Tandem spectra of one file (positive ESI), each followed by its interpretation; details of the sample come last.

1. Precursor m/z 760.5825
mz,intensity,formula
184.0724,999,
501.7632,113,
759.0498,113,
531.8615,111,
575.3697,111,C30H56O8P+
758.5511,111,
196.9565,108,
368.0428,108,
468.7553,106,
213.0632,102,
Result: PC 34:1, C42H82NO8P, [M+H]+; phosphatidylcholine by its class-specific fragments. Sum composition; the individual chains are not resolved. Elutes at 347 s.

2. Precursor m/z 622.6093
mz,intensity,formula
264.2664,999,C18H34N+
604.6066,235,
252.2733,223,
202.7881,161,
282.2760,157,C18H36NO+
264.3079,149,
339.2829,147,
207.1681,142,
192.1325,140,
138.1434,134,
Result: Cer 18:1;O2/22:0, C40H79NO3, [M+H]+; ceramide by its class-specific fragments. Double-bond positions are not determined. Elutes at 566 s.

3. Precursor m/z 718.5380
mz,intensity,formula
184.0720,999,
577.5173,634,C37H69O4+
578.5216,253,
605.5456,172,
579.5262,128,
576.4953,116,C36H66NO4+
575.5052,98,C37H67O4+
308.2888,93,
155.0074,89,
81.0696,65,C6H9+
Result: Ion formula C39H77NO8P+; adduct and structure open. Confidence 0.99. Elutes at 625 s.

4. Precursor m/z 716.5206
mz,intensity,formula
575.5018,999,C37H67O4+
577.5208,917,C37H69O4+
576.5052,457,
184.0713,417,
578.5178,377,
239.2418,229,
97.0982,180,
115.0470,176,
339.2856,167,C21H39O3+
340.3050,157,
Result: Ion formula C39H75NO8P+; adduct and structure open. Class: Glycerophospholipids. Confidence 0.98. Elutes at 435 s.

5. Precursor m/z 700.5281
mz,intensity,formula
184.0714,999,
339.2875,305,C21H39O3+
337.2749,302,
279.2666,180,C19H35O+
338.2700,143,C20H36NO3+
340.2816,106,C20H38NO3+
364.2595,98,
563.5360,97,C37H71O3+
562.5206,93,C36H68NO3+
95.0814,86,
Result: Best ion formula, uncertain: C39H75NO7P+. Confidence 0.74. Elutes at 584 s.

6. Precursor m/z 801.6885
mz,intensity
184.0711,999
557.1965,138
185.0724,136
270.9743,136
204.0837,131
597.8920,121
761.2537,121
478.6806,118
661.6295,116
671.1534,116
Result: [M+H]+ of SM 41:1;O2, C46H93N2O6P (rule-based lipid annotation). Sum composition; the individual chains are not resolved. Elutes at 397 s.

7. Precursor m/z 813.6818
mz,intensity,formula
184.0716,999,
208.0000,201,C5H7NO6P+
630.5621,173,
551.4982,171,
110.0178,154,
507.7033,139,
135.0556,135,
262.2177,131,C17H28NO+
148.9835,127,
731.0108,127,
Result: Lipid: SM 42:2;O2 (C47H93N2O6P, [M+H]+). Elutes at 405 s.

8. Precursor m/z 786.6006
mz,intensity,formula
184.0724,999,
605.5500,212,C39H73O4+
603.5207,103,
185.0746,80,
604.5300,64,C38H70NO4+
213.0487,61,
184.1089,58,C6H19NO3P+
527.0042,52,
117.0879,49,
341.3125,49,
Result: phosphatidylcholine; PC 36:2; C44H84NO8P; [M+H]+. Sum composition; the individual chains are not resolved. Elutes at 403 s.

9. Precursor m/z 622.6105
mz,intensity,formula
264.2646,999,
252.2655,198,C17H34N+
265.2721,175,
282.2806,114,C18H36NO+
250.2510,89,C17H32N+
79.0508,80,
264.3078,76,
620.3691,76,
339.1840,75,
308.2624,67,
Result: ceramide; Cer 18:1;O2/22:0; C40H79NO3; [M+H]+. Elutes at 597 s.

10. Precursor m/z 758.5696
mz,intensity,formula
184.0710,999,
336.1178,169,C13H23NO7P+
278.8947,106,
332.0209,106,
587.0057,103,
210.9245,100,
557.9947,93,
702.2659,92,
457.0247,90,
249.0041,84,
Result: Level 3: PC 34:2 | C42H80NO8P | [M+H]+. Elutes at 364 s.

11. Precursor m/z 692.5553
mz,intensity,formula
184.0725,999,
185.0786,207,
690.6514,102,
692.5565,98,C38H79NO7P+ (precursor)
549.4756,84,
551.4983,82,C35H67O4+
550.4920,76,C31H69NO4P+
190.1262,74,
603.1385,74,
151.1460,71,
Result: ether phosphatidylcholine; PC O-30:0; C38H78NO7P; [M+H]+. Only the total of carbons and double bonds is known. Elutes at 569 s.

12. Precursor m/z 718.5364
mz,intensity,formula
577.5168,999,C37H69O4+
575.5032,806,C37H67O4+
184.0723,758,
578.5245,274,C33H73NO4P+
576.5050,218,
549.4901,205,
265.2501,170,C18H33O+
579.5369,155,C37H71O4+
93.0681,147,
109.0992,139,
Result: Ion formula C39H77NO8P+; adduct and structure open. Confidence 0.98. Elutes at 438 s.

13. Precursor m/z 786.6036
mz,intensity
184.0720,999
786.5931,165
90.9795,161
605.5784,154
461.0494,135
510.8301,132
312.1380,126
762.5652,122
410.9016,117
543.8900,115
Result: Level 3: PC 36:2 | C44H84NO8P | [M+H]+. Elutes at 366 s.

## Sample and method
Acquired on: maXis
Study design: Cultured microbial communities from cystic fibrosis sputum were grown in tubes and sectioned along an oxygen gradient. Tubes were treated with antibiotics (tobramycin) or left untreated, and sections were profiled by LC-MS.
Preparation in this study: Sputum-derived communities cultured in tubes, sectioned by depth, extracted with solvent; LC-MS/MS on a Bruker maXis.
Run type: standard
Data set: 3D WinCF Tubes
